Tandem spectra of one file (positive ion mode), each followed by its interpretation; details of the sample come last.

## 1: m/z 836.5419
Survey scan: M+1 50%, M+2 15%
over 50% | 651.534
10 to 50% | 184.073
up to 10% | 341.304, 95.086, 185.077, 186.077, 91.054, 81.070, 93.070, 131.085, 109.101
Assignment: Lipid: PS 40:6 (C46H78NO10P, [M+H]+). It comes off at 513 s. Energy setting: 25.
Assigned peaks: 81.070 = C6H9+ | 91.054 = C7H7+ | 93.070 = C7H9+ | 95.086 = C7H11+ | 109.101 = C8H13+ | 131.085 = C10H11+ | 341.304 = C21H41O3+

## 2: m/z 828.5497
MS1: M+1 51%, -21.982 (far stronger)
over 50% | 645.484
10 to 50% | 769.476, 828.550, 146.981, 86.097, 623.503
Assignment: Ion C46H80NNaO8P+, likely [M+Na]+ of C46H80NO8P; structure open. Class: Glycerophospholipids. It comes off at 507 s. Energy setting: 25.
Assigned peaks: 86.097 = C5H12N+ | 146.981 = C2H5NaO4P+ | 769.476 = C43H71NaO8P+ (loss of C3H9N) | 828.550 = C46H80NNaO8P+ (precursor)

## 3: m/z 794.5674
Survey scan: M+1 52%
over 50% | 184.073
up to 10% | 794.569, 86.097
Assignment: Ion C45H81NO8P+, likely [M+H]+ of C45H80NO8P; structure open. Class: Glycerophospholipids. It comes off at 491 s. Energy setting: 25.
Assigned peaks: 86.097 = C5H12N+ | 184.073 = C5H15NO4P+ | 794.569 = C45H81NO8P+ (precursor)

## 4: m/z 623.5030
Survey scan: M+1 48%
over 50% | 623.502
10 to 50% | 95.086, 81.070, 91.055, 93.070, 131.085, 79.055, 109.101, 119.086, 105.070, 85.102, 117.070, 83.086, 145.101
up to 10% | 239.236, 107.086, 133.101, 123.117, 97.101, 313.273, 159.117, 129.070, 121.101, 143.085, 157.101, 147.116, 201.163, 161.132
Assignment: Ion C41H67O4+, likely [M+H-H2O]+ of C41H68O5; structure open. Class: Glycerolipids. It comes off at 523 s. Energy setting: 25.
Assigned peaks: 79.055 = C6H7+ | 81.070 = C6H9+ | 83.086 = C6H11+ | 85.102 = C6H13+ | 91.055 = C7H7+ | 93.070 = C7H9+ | 95.086 = C7H11+ | 97.101 = C7H13+ | 105.070 = C8H9+ | 107.086 = C8H11+ | 109.101 = C8H13+ | 117.070 = C9H9+ | 119.086 = C9H11+ | 121.101 = C9H13+ | 123.117 = C9H15+ | 129.070 = C10H9+ | 131.085 = C10H11+ | 133.101 = C10H13+ | 143.085 = C11H11+ | 145.101 = C11H13+ | 147.116 = C11H15+ | 157.101 = C12H13+ | 159.117 = C12H15+ | 161.132 = C12H17+ | 201.163 = C15H21+ | 239.236 = C16H31O+ | 623.502 = C41H67O4+ (precursor)

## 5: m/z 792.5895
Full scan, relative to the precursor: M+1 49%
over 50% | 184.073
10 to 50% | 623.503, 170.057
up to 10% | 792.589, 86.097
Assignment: Lipid: PC O-38:6 (C46H82NO7P, [M+H]+). It comes off at 509 s. Energy setting: 25.
Assigned peaks: 86.097 = C5H12N+ | 170.057 = C4H13NO4P+ | 184.073 = C5H15NO4P+ | 792.589 = C46H83NO7P+ (precursor)

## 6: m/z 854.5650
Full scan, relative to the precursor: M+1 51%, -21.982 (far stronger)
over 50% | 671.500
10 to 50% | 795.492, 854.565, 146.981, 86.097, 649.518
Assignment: Ion C48H82NNaO8P+, likely [M+Na]+ of C48H82NO8P; structure open. Class: Glycerophospholipids. It comes off at 505 s. Energy setting: 25.
Assigned peaks: 86.097 = C5H12N+ | 146.981 = C2H5NaO4P+ | 795.492 = C45H73NaO8P+ (loss of C3H9N) | 854.565 = C48H82NNaO8P+ (precursor)

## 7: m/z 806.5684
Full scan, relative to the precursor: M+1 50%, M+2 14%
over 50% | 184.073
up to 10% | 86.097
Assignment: [M+H]+ of PC 38:6, C46H80NO8P. It comes off at 497 s. Energy setting: 25.
Assigned peaks: 86.097 = C5H12N+ | 184.073 = C5H15NO4P+

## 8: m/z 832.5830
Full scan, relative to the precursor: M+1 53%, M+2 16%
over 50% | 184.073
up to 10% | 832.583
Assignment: Ion C48H83NO8P+, likely [M+H]+ of C48H82NO8P; structure open. Class: Glycerophospholipids. It comes off at 510 s. Energy setting: 25.
Assigned peaks: 184.073 = C5H15NO4P+ | 832.583 = C48H83NO8P+ (precursor)

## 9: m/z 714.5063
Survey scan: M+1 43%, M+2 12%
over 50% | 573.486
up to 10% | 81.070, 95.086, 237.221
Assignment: Level 3: PE 34:3 | C39H72NO8P | [M+H]+. It comes off at 485 s. Energy setting: 25.
Assigned peaks: 81.070 = C6H9+ | 95.086 = C7H11+

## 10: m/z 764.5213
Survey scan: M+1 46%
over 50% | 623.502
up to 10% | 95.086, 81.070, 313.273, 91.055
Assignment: [M+H]+ of PE 38:6, C43H74NO8P (rule-based lipid annotation). It comes off at 519 s. Energy setting: 25.
Assigned peaks: 81.070 = C6H9+ | 91.055 = C7H7+ | 95.086 = C7H11+

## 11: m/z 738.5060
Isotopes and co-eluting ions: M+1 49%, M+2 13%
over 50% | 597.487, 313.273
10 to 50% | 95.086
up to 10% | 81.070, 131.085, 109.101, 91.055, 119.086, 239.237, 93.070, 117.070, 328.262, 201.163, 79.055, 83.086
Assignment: [M+H]+ of PE 36:5, C41H72NO8P (rule-based lipid annotation). It comes off at 491 s. Energy setting: 25.
Assigned peaks: 79.055 = C6H7+ | 81.070 = C6H9+ | 83.086 = C6H11+ | 91.055 = C7H7+ | 93.070 = C7H9+ | 95.086 = C7H11+ | 109.101 = C8H13+ | 117.070 = C9H9+ | 119.086 = C9H11+ | 131.085 = C10H11+ | 201.163 = C15H21+ | 239.237 = C16H31O+ | 313.273 = C19H37O3+

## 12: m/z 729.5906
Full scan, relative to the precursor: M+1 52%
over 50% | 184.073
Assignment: [M+H]+ of SM 36:2;O2, C41H81N2O6P. It comes off at 514 s. Energy setting: 25.
Assigned peaks: 184.073 = C5H15NO4P+

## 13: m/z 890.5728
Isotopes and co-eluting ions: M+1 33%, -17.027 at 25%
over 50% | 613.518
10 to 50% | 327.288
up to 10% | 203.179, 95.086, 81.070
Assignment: [M+NH4]+ of PI 37:4, C46H81O13P (rule-based lipid annotation). Only the total of carbons and double bonds is known. It comes off at 483 s. Energy setting: 25.
Assigned peaks: 81.070 = C6H9+ | 95.086 = C7H11+ | 203.179 = C15H23+ | 613.518 = C40H69O4+

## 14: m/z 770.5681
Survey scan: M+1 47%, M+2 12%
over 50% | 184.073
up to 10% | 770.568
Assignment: The ion is C43H81NO8P+. Class: Glycerophospholipids. It comes off at 506 s. Energy setting: 25.
Assigned peaks: 184.073 = C5H15NO4P+ | 770.568 = C43H81NO8P+ (precursor)

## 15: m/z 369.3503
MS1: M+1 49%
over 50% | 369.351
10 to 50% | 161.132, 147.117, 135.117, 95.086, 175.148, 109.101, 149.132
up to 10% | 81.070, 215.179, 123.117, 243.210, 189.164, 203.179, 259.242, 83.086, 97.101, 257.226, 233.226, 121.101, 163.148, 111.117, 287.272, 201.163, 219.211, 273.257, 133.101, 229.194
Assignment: The ion is C27H45+. Class: Steroids and steroid derivatives. It comes off at 506 s. Energy setting: 25.
Assigned peaks: 81.070 = C6H9+ | 83.086 = C6H11+ | 95.086 = C7H11+ | 97.101 = C7H13+ | 109.101 = C8H13+ | 111.117 = C8H15+ | 121.101 = C9H13+ | 123.117 = C9H15+ | 133.101 = C10H13+ | 135.117 = C10H15+ | 147.117 = C11H15+ | 149.132 = C11H17+ | 161.132 = C12H17+ | 163.148 = C12H19+ | 175.148 = C13H19+ (loss of C14H26) | 189.164 = C14H21+ (loss of C13H24) | 201.163 = C15H21+ (loss of C12H24) | 203.179 = C15H23+ (loss of C12H22) | 215.179 = C16H23+ (loss of C11H22) | 219.211 = C16H27+ (loss of C11H18) | 257.226 = C19H29+ (loss of C8H16) | 259.242 = C19H31+ (loss of C8H14) | 369.351 = C27H45+ (precursor)

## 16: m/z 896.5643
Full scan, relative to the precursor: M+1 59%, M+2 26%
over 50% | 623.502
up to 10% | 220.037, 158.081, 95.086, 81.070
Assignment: Unassigned. It comes off at 508 s. Energy setting: 25.

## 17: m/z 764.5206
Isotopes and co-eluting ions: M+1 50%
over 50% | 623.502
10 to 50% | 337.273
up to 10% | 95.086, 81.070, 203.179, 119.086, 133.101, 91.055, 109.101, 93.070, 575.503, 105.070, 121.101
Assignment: PE 38:6, C43H74NO8P, [M+H]+; phosphatidylethanolamine by its class-specific fragments. It comes off at 487 s. Energy setting: 25.
Assigned peaks: 81.070 = C6H9+ | 91.055 = C7H7+ | 93.070 = C7H9+ | 95.086 = C7H11+ | 105.070 = C8H9+ | 109.101 = C8H13+ | 119.086 = C9H11+ | 121.101 = C9H13+ | 133.101 = C10H13+ | 203.179 = C15H23+ | 337.273 = C21H37O3+ | 575.503 = C37H67O4+ (loss of C6H8NO4P)

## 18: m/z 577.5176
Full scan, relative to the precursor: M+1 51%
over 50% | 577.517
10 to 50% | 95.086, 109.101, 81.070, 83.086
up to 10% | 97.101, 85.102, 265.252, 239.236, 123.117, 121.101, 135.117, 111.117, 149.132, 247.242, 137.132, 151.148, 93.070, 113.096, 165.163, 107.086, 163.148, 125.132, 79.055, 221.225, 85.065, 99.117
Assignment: The ion is C37H69O4+. Class: Glycerolipids. It comes off at 526 s. Energy setting: 25.
Assigned peaks: 79.055 = C6H7+ | 81.070 = C6H9+ | 83.086 = C6H11+ | 85.065 = C5H9O+ | 85.102 = C6H13+ | 93.070 = C7H9+ | 95.086 = C7H11+ | 97.101 = C7H13+ | 99.117 = C7H15+ | 107.086 = C8H11+ | 109.101 = C8H13+ | 111.117 = C8H15+ | 113.096 = C7H13O+ | 121.101 = C9H13+ | 123.117 = C9H15+ | 125.132 = C9H17+ | 135.117 = C10H15+ | 137.132 = C10H17+ | 149.132 = C11H17+ | 151.148 = C11H19+ | 163.148 = C12H19+ | 165.163 = C12H21+ | 247.242 = C18H31+ | 265.252 = C18H33O+ | 577.517 = C37H69O4+ (precursor)

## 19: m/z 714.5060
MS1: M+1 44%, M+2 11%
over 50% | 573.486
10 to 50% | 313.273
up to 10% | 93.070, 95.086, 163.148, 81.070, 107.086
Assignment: Fragments are those of a phosphatidylethanolamine. Mass fits PE 34:3, C39H72NO8P, as [M+H]+. It comes off at 512 s. Energy setting: 25.
Assigned peaks: 81.070 = C6H9+ | 93.070 = C7H9+ | 95.086 = C7H11+ | 107.086 = C8H11+ | 163.148 = C12H19+ | 313.273 = C19H37O3+ | 573.486 = C37H65O4+ (loss of C2H8NO4P)

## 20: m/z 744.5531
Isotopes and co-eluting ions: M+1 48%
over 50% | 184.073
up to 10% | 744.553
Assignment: Ion C41H79NO8P+, likely [M+H]+ of C41H78NO8P; structure open. Class: Glycerophospholipids. It comes off at 492 s. Energy setting: 25.
Assigned peaks: 184.073 = C5H15NO4P+ | 744.553 = C41H79NO8P+ (precursor)

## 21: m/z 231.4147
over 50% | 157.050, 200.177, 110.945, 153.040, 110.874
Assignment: Unassigned. It comes off at 496 s. Energy setting: 25.

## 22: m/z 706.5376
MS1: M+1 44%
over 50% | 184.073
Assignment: phosphatidylcholine; PC 30:0; C38H76NO8P; [M+H]+. It comes off at 505 s. Energy setting: 25.
Assigned peaks: 184.073 = C5H15NO4P+

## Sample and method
MS platform: Thermo Q Exactive Plus Orbitrap
Method: positive mode, reversed phase C18
Run type: pooled QC
Sample: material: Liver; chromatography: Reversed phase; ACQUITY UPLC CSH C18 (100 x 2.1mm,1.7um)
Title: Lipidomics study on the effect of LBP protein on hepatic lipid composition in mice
